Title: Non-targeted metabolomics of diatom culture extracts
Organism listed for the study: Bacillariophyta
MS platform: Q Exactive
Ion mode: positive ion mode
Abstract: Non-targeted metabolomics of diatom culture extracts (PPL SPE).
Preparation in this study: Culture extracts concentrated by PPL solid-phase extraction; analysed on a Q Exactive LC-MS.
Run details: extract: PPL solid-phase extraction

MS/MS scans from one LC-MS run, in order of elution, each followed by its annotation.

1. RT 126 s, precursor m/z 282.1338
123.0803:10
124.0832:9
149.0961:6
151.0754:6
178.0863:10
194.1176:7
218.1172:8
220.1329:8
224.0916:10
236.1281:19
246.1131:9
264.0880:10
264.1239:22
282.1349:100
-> C14H20NO5+; most likely C14H19NO5 as [M+H]+. No structure assigned. (p = 0.91).
Peak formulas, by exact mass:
m/z 282.1349 precursor
m/z 264.1239 C14H18NO4+
m/z 246.1131 C14H16NO3+
m/z 236.1281 C13H18NO3+
m/z 224.0916 C11H14NO4+
m/z 220.1329 C13H18NO2+
m/z 218.1172 C13H16NO2+
m/z 194.1176 C11H16NO2+
m/z 178.0863 C10H12NO2+
m/z 151.0754 C9H11O2+

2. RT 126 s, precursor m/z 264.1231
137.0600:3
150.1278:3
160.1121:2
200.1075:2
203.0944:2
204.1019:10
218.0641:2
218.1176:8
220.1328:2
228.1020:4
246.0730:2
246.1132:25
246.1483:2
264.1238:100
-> The ion is C14H18NO4+. (p = 0.99).
Peak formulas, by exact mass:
m/z 264.1238 precursor
m/z 246.1132 C14H16NO3+
m/z 228.1020 C14H14NO2+
m/z 220.1328 C13H18NO2+
m/z 218.1176 C13H16NO2+
m/z 204.1019 C12H14NO2+
m/z 200.1075 C13H14NO+
m/z 160.1121 C11H14N+
m/z 150.1278 C10H16N+
m/z 137.0600 C8H9O2+

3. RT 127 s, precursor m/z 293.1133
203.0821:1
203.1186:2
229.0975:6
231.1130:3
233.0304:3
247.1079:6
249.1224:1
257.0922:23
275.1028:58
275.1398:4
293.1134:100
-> The ion is C14H17N2O5+. (p = 1.00).
Peak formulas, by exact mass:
m/z 293.1134 precursor
m/z 275.1028 C14H15N2O4+
m/z 257.0922 C14H13N2O3+
m/z 247.1079 C13H15N2O3+
m/z 231.1130 C13H15N2O2+
m/z 229.0975 C13H13N2O2+

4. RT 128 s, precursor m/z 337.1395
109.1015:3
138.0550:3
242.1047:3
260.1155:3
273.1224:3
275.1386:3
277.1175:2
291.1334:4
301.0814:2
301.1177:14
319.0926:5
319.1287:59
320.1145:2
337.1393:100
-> C16H21N2O6+; most likely C16H20N2O6 as [M+H]+. No structure assigned. (p = 0.75).
Peak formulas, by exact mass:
m/z 337.1393 precursor
m/z 319.1287 C16H19N2O5+
m/z 301.1177 C16H17N2O4+
m/z 291.1334 C15H19N2O4+
m/z 275.1386 C15H19N2O3+
m/z 138.0550 C7H8NO2+
m/z 109.1015 C8H13+

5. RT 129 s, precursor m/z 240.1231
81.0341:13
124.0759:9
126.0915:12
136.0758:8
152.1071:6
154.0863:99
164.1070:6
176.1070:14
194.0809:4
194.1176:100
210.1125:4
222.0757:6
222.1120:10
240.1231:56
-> The ion is C12H18NO4+. (p = 1.00).
Peak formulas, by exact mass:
m/z 240.1231 precursor
m/z 222.1120 C12H16NO3+
m/z 194.1176 C11H16NO2+
m/z 194.0809 C10H12NO3+
m/z 176.1070 C11H14NO+
m/z 164.1070 C10H14NO+
m/z 154.0863 C8H12NO2+
m/z 152.1071 C9H14NO+
m/z 136.0758 C8H10NO+
m/z 126.0915 C7H12NO+
m/z 124.0759 C7H10NO+
m/z 81.0341 C5H5O+

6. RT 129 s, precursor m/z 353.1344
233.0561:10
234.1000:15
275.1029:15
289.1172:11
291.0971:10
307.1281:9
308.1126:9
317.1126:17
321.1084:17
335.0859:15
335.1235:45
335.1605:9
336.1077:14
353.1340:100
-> The ion is C16H21N2O7+. (p = 1.00).
Peak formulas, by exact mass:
m/z 353.1340 precursor
m/z 336.1077 C16H18NO7+
m/z 335.1235 C16H19N2O6+
m/z 321.1084 C15H17N2O6+
m/z 317.1126 C16H17N2O5+
m/z 308.1126 C15H18NO6+
m/z 307.1281 C15H19N2O5+
m/z 291.0971 C14H15N2O5+
m/z 275.1029 C14H15N2O4+
m/z 234.1000 C12H14N2O3+•
m/z 233.0561 C11H9N2O4+

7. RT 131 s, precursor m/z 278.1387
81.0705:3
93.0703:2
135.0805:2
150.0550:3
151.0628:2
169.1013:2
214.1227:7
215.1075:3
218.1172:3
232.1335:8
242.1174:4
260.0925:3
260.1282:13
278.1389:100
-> C15H20NO4+; most likely C15H19NO4 as [M+H]+. No structure assigned. (p = 0.71).
Peak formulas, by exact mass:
m/z 278.1389 precursor
m/z 260.1282 C15H18NO3+
m/z 242.1174 C15H16NO2+
m/z 232.1335 C14H18NO2+
m/z 218.1172 C13H16NO2+
m/z 215.1075 C14H15O2+
m/z 214.1227 C14H16NO+
m/z 169.1013 C13H13+
m/z 151.0628 C8H9NO2+•
m/z 150.0550 C8H8NO2+
m/z 93.0703 C7H9+
m/z 81.0705 C6H9+

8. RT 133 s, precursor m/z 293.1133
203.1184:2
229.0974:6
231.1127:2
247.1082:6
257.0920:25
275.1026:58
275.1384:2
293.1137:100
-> The ion is C14H17N2O5+. (p = 1.00).
Peak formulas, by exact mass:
m/z 293.1137 precursor
m/z 275.1026 C14H15N2O4+
m/z 257.0920 C14H13N2O3+
m/z 247.1082 C13H15N2O3+
m/z 229.0974 C13H13N2O2+

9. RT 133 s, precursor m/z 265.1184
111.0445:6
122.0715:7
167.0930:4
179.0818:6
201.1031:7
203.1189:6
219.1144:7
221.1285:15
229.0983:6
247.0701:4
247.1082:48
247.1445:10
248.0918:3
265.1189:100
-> The ion is C13H17N2O4+. (p = 0.99).
Peak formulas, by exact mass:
m/z 265.1189 precursor
m/z 248.0918 C13H14NO4+
m/z 247.1082 C13H15N2O3+
m/z 221.1285 C12H17N2O2+
m/z 203.1189 C12H15N2O+
m/z 201.1031 C12H13N2O+
m/z 179.0818 C9H11N2O2+
m/z 111.0445 C6H7O2+

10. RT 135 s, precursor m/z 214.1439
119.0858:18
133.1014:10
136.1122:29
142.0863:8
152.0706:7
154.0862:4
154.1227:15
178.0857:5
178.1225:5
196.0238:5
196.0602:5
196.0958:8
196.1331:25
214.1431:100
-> The ion is C11H20NO3+. (p = 1.00).
Peak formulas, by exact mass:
m/z 214.1431 precursor
m/z 196.1331 C11H18NO2+
m/z 178.1225 C11H16NO+
m/z 154.1227 C9H16NO+
m/z 154.0862 C8H12NO2+
m/z 152.0706 C8H10NO2+
m/z 142.0863 C7H12NO2+
m/z 136.1122 C9H14N+
m/z 119.0858 C9H11+

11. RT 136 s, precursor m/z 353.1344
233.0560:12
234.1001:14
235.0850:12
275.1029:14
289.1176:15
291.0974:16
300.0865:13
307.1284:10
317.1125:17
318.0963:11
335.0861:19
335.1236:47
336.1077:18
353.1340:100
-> The ion is C16H21N2O7+. (p = 0.96).
Peak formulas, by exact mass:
m/z 353.1340 precursor
m/z 336.1077 C16H18NO7+
m/z 335.1236 C16H19N2O6+
m/z 318.0963 C16H16NO6+
m/z 317.1125 C16H17N2O5+
m/z 307.1284 C15H19N2O5+
m/z 300.0865 C16H14NO5+
m/z 291.0974 C14H15N2O5+
m/z 289.1176 C15H17N2O4+
m/z 275.1029 C14H15N2O4+
m/z 234.1001 C12H14N2O3+•
m/z 233.0560 C11H9N2O4+

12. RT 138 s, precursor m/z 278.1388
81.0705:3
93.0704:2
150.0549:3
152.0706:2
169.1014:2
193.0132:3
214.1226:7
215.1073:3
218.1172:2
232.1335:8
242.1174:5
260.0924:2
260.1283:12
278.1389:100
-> C15H20NO4+; most likely C15H19NO4 as [M+H]+. No structure assigned. (p = 0.83).
Peak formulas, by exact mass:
m/z 278.1389 precursor
m/z 260.1283 C15H18NO3+
m/z 242.1174 C15H16NO2+
m/z 232.1335 C14H18NO2+
m/z 218.1172 C13H16NO2+
m/z 215.1073 C14H15O2+
m/z 214.1226 C14H16NO+
m/z 169.1014 C13H13+
m/z 152.0706 C8H10NO2+
m/z 150.0549 C8H8NO2+
m/z 93.0704 C7H9+
m/z 81.0705 C6H9+
Chance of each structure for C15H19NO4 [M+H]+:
Pinthunamide, CC(=CC(=O)CC12C(=O)OC3(C)CCC1CC32)C(N)=O: 29%
Hirsutuminoid C, CC1(C(=O)O)CC2CC3C(=O)C(N)=C(C=O)C3(C)C2C1: 8%
not listed: 63%

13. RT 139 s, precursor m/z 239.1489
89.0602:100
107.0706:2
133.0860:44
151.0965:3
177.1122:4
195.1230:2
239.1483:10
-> The ion is C10H23O6+. Class: Organooxygen compounds. May be an in-source fragment. (p = 1.00).
Peak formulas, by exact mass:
m/z 239.1483 precursor
m/z 177.1122 C8H17O4+
m/z 89.0602 C4H9O2+

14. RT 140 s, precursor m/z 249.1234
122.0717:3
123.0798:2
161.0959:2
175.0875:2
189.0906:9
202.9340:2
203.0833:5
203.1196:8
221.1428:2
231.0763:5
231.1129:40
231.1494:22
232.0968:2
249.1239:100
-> The ion is C13H17N2O3+. (p = 0.92).
Peak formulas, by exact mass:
m/z 249.1239 precursor
m/z 232.0968 C13H14NO3+
m/z 231.1129 C13H15N2O2+
m/z 189.0906 C12H13O2+
m/z 175.0875 C10H11N2O+
m/z 161.0959 C11H13O+

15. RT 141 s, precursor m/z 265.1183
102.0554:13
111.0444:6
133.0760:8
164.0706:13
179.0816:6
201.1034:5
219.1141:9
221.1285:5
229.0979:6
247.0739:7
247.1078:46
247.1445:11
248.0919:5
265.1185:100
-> C13H17N2O4+; most likely C13H16N2O4 as [M+H]+. No structure assigned. (p = 0.82).
Peak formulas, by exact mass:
m/z 265.1185 precursor
m/z 248.0919 C13H14NO4+
m/z 247.1078 C13H15N2O3+
m/z 229.0979 C13H13N2O2+
m/z 221.1285 C12H17N2O2+
m/z 179.0816 C9H11N2O2+
m/z 164.0706 C9H10NO2+
m/z 133.0760 C8H9N2+
m/z 111.0444 C6H7O2+
m/z 102.0554 C4H8NO2+
Chance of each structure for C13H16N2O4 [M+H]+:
COc1ccc(C2=NNC(=O)CC2CO)cc1OC: 15%
not listed: 85%

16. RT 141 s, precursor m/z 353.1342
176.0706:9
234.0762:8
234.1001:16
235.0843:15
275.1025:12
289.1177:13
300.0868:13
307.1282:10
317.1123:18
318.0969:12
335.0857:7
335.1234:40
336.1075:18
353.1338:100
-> The ion is C16H21N2O7+. (p = 1.00).
Peak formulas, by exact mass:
m/z 353.1338 precursor
m/z 336.1075 C16H18NO7+
m/z 335.1234 C16H19N2O6+
m/z 318.0969 C16H16NO6+
m/z 317.1123 C16H17N2O5+
m/z 307.1282 C15H19N2O5+
m/z 300.0868 C16H14NO5+
m/z 289.1177 C15H17N2O4+
m/z 275.1025 C14H15N2O4+
m/z 235.0843 C12H13NO4+•
m/z 234.1001 C12H14N2O3+•
m/z 234.0762 C12H12NO4+
m/z 176.0706 C10H10NO2+

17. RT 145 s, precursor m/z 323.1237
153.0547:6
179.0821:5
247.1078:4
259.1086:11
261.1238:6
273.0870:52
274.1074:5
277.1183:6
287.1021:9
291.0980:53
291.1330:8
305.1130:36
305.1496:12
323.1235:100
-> The ion is C15H19N2O6+. (p = 0.99).
Peak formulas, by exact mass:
m/z 323.1235 precursor
m/z 305.1130 C15H17N2O5+
m/z 291.0980 C14H15N2O5+
m/z 287.1021 C15H15N2O4+
m/z 277.1183 C14H17N2O4+
m/z 273.0870 C14H13N2O4+
m/z 261.1238 C14H17N2O3+
m/z 259.1086 C14H15N2O3+
m/z 247.1078 C13H15N2O3+
m/z 179.0821 C9H11N2O2+
m/z 153.0547 C8H9O3+

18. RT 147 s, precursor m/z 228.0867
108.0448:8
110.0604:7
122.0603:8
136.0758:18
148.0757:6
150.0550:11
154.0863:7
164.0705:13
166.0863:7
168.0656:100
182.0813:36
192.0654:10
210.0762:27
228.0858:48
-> The ion is C10H14NO5+. (p = 1.00).
Peak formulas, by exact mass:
m/z 228.0858 precursor
m/z 210.0762 C10H12NO4+
m/z 192.0654 C10H10NO3+
m/z 182.0813 C9H12NO3+
m/z 168.0656 C8H10NO3+
m/z 166.0863 C9H12NO2+
m/z 164.0705 C9H10NO2+
m/z 154.0863 C8H12NO2+
m/z 150.0550 C8H8NO2+
m/z 148.0757 C9H10NO+
m/z 136.0758 C8H10NO+
m/z 122.0603 C7H8NO+
m/z 110.0604 C6H8NO+
m/z 108.0448 C6H6NO+

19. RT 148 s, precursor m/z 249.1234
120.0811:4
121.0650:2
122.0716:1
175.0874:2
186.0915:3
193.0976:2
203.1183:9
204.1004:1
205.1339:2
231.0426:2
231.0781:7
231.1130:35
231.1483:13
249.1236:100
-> The ion is C13H17N2O3+. (p = 0.96).
Peak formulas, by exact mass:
m/z 249.1236 precursor
m/z 231.1130 C13H15N2O2+
m/z 205.1339 C12H17N2O+
m/z 203.1183 C12H15N2O+
m/z 193.0976 C10H13N2O2+
m/z 186.0915 C12H12NO+
m/z 175.0874 C10H11N2O+
m/z 121.0650 C8H9O+
m/z 120.0811 C8H10N+

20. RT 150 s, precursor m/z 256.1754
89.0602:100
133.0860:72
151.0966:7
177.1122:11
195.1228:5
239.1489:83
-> C10H22O6, seen as [M+NH4]+; assigned to pentaethylene glycol, OCCOCCOCCOCCOCCO. Class: Organooxygen compounds. (p = 0.91).
Peak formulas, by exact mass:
m/z 239.1489 C10H23O6+
m/z 195.1228 C8H19O5+ (piece *OCCOCCOCCOCCO)
m/z 177.1122 C8H17O4+ (piece *CCOCCOCCOCCO)
m/z 151.0966 C6H15O4+ (piece *OCCOCCOCCO)
m/z 89.0602 C4H9O2+ (piece *CCOCCO)
Chance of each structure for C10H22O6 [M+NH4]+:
pentaethylene glycol, OCCOCCOCCOCCOCCO: 91%
not listed: 9%

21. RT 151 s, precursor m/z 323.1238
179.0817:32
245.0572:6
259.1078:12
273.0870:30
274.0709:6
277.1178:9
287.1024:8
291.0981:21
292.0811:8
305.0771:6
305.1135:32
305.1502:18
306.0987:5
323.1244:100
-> The ion is C15H19N2O6+. (p = 0.99).
Peak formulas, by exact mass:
m/z 323.1244 precursor
m/z 305.1135 C15H17N2O5+
m/z 292.0811 C14H14NO6+
m/z 291.0981 C14H15N2O5+
m/z 287.1024 C15H15N2O4+
m/z 277.1178 C14H17N2O4+
m/z 274.0709 C14H12NO5+
m/z 273.0870 C14H13N2O4+
m/z 259.1078 C14H15N2O3+
m/z 179.0817 C9H11N2O2+

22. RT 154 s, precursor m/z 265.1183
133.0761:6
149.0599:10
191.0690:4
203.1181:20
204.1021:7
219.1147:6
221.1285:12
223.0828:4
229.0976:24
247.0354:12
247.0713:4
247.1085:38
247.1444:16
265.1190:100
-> Best ion formula, uncertain: C13H17N2O4+. (p = 0.75).
Peak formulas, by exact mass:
m/z 265.1190 precursor
m/z 247.1085 C13H15N2O3+
m/z 229.0976 C13H13N2O2+
m/z 221.1285 C12H17N2O2+
m/z 204.1021 C12H14NO2+
m/z 203.1181 C12H15N2O+
m/z 149.0599 C9H9O2+
m/z 133.0761 C8H9N2+

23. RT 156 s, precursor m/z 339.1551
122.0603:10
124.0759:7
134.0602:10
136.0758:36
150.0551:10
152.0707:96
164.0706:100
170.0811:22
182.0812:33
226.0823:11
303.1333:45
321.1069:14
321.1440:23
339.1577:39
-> The ion is C16H23N2O6+. (p = 0.93).
Peak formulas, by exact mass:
m/z 339.1577 precursor
m/z 321.1440 C16H21N2O5+
m/z 303.1333 C16H19N2O4+
m/z 182.0812 C9H12NO3+
m/z 170.0811 C8H12NO3+
m/z 164.0706 C9H10NO2+
m/z 152.0707 C8H10NO2+
m/z 150.0551 C8H8NO2+
m/z 136.0758 C8H10NO+
m/z 134.0602 C8H8NO+
m/z 124.0759 C7H10NO+
m/z 122.0603 C7H8NO+

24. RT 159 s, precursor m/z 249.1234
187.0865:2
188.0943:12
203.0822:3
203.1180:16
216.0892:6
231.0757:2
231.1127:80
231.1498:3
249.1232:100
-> C13H17N2O3+; most likely C13H16N2O3 as [M+H]+. No structure assigned. (p = 0.90).
Peak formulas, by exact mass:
m/z 249.1232 precursor
m/z 231.1127 C13H15N2O2+
m/z 203.1180 C12H15N2O+
m/z 203.0822 C11H11N2O2+
m/z 188.0943 C11H12N2O+•
Chance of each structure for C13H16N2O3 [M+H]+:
Cc1c(N)c(O)c2c(C)c3n(c2c1O)CCC3O: 5%
Cc1c(CO)c2c(n1C)C(=O)C=C(N(C)C)C2=O: 5%
CC1=C(N2CC2)C(=O)C(CCO)=C(N2CC2)C1=O: 3%
not listed: 87%

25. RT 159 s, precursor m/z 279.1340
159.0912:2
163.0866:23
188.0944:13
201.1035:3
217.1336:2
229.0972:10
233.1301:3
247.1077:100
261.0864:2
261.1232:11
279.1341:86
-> The ion is C14H19N2O4+. (p = 0.97).
Peak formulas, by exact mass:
m/z 279.1341 precursor
m/z 261.1232 C14H17N2O3+
m/z 247.1077 C13H15N2O3+
m/z 229.0972 C13H13N2O2+
m/z 188.0944 C11H12N2O+•
m/z 163.0866 C9H11N2O+

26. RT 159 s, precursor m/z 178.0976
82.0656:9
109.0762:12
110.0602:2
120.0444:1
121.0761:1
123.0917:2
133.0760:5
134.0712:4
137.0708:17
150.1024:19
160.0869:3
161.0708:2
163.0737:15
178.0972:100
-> The ion is C9H12N3O+. (p = 1.00).
Peak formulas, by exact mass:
m/z 178.0972 precursor
m/z 163.0737 C8H9N3O+•
m/z 161.0708 C9H9N2O+
m/z 160.0869 C9H10N3+
m/z 150.1024 C8H12N3+
m/z 137.0708 C7H9N2O+
m/z 134.0712 C7H8N3+
m/z 133.0760 C8H9N2+
m/z 121.0761 C7H9N2+
m/z 120.0444 C7H6NO+
m/z 110.0602 C6H8NO+
m/z 109.0762 C6H9N2+
m/z 82.0656 C5H8N+

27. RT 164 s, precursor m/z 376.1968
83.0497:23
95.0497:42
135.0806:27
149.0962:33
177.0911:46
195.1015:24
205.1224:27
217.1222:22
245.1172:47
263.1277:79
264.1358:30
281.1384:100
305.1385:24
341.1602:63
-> C17H30NO8+; most likely C17H26O8 as [M+NH4]+. No structure assigned. (p = 0.96).
Peak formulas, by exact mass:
m/z 341.1602 C17H25O7+
m/z 305.1385 C17H21O5+
m/z 281.1384 C15H21O5+
m/z 264.1358 C15H20O4+•
m/z 263.1277 C15H19O4+
m/z 245.1172 C15H17O3+
m/z 217.1222 C14H17O2+
m/z 205.1224 C13H17O2+
m/z 195.1015 C11H15O3+
m/z 177.0911 C11H13O2+
m/z 95.0497 C6H7O+
m/z 83.0497 C5H7O+

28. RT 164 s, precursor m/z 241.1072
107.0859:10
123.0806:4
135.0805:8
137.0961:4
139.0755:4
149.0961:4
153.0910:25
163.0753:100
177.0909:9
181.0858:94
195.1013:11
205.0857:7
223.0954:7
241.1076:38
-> C12H17O5+; most likely C12H16O5 as [M+H]+. No structure assigned. (p = 0.88).
Peak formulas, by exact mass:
m/z 241.1076 precursor
m/z 205.0857 C12H13O3+
m/z 195.1013 C11H15O3+
m/z 181.0858 C10H13O3+
m/z 177.0909 C11H13O2+
m/z 163.0753 C10H11O2+
m/z 153.0910 C9H13O2+
m/z 137.0961 C9H13O+
m/z 107.0859 C8H11+

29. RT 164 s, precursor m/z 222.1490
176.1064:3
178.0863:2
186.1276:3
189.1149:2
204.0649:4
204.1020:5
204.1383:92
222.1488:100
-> The ion is C13H20NO2+. (p = 1.00).
Peak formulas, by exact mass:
m/z 222.1488 precursor
m/z 204.1383 C13H18NO+

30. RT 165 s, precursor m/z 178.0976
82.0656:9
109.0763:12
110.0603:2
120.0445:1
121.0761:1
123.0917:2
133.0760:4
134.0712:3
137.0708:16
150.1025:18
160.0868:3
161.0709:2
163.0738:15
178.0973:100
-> The ion is C9H12N3O+. (p = 1.00).
Peak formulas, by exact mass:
m/z 178.0973 precursor
m/z 163.0738 C8H9N3O+•
m/z 161.0709 C9H9N2O+
m/z 160.0868 C9H10N3+
m/z 150.1025 C8H12N3+
m/z 137.0708 C7H9N2O+
m/z 134.0712 C7H8N3+
m/z 133.0760 C8H9N2+
m/z 121.0761 C7H9N2+
m/z 120.0445 C7H6NO+
m/z 110.0603 C6H8NO+
m/z 109.0763 C6H9N2+
m/z 82.0656 C5H8N+

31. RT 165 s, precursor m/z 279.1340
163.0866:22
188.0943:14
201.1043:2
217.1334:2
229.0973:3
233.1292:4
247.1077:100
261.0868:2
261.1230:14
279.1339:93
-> The ion is C14H19N2O4+. (p = 0.99).
Peak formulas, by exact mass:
m/z 279.1339 precursor
m/z 261.1230 C14H17N2O3+
m/z 247.1077 C13H15N2O3+
m/z 233.1292 C13H17N2O2+
m/z 188.0943 C11H12N2O+•
m/z 163.0866 C9H11N2O+

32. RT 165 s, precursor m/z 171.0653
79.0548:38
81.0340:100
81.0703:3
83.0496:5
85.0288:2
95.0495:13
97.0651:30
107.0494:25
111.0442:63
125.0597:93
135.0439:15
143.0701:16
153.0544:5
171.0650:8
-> The ion is C8H11O4+. (p = 1.00).
Peak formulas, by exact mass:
m/z 171.0650 precursor
m/z 153.0544 C8H9O3+
m/z 143.0701 C7H11O3+
m/z 135.0439 C8H7O2+
m/z 125.0597 C7H9O2+
m/z 111.0442 C6H7O2+
m/z 107.0494 C7H7O+
m/z 97.0651 C6H9O+
m/z 95.0495 C6H7O+
m/z 83.0496 C5H7O+
m/z 81.0340 C5H5O+
m/z 79.0548 C6H7+

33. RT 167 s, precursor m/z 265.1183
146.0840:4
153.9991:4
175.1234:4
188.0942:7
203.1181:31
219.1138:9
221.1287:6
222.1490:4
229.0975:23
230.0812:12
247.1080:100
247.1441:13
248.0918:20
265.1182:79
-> The ion is C13H17N2O4+. (p = 1.00).
Peak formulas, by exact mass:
m/z 265.1182 precursor
m/z 248.0918 C13H14NO4+
m/z 247.1080 C13H15N2O3+
m/z 230.0812 C13H12NO3+
m/z 229.0975 C13H13N2O2+
m/z 221.1287 C12H17N2O2+
m/z 219.1138 C12H15N2O2+
m/z 203.1181 C12H15N2O+
m/z 175.1234 C11H15N2+
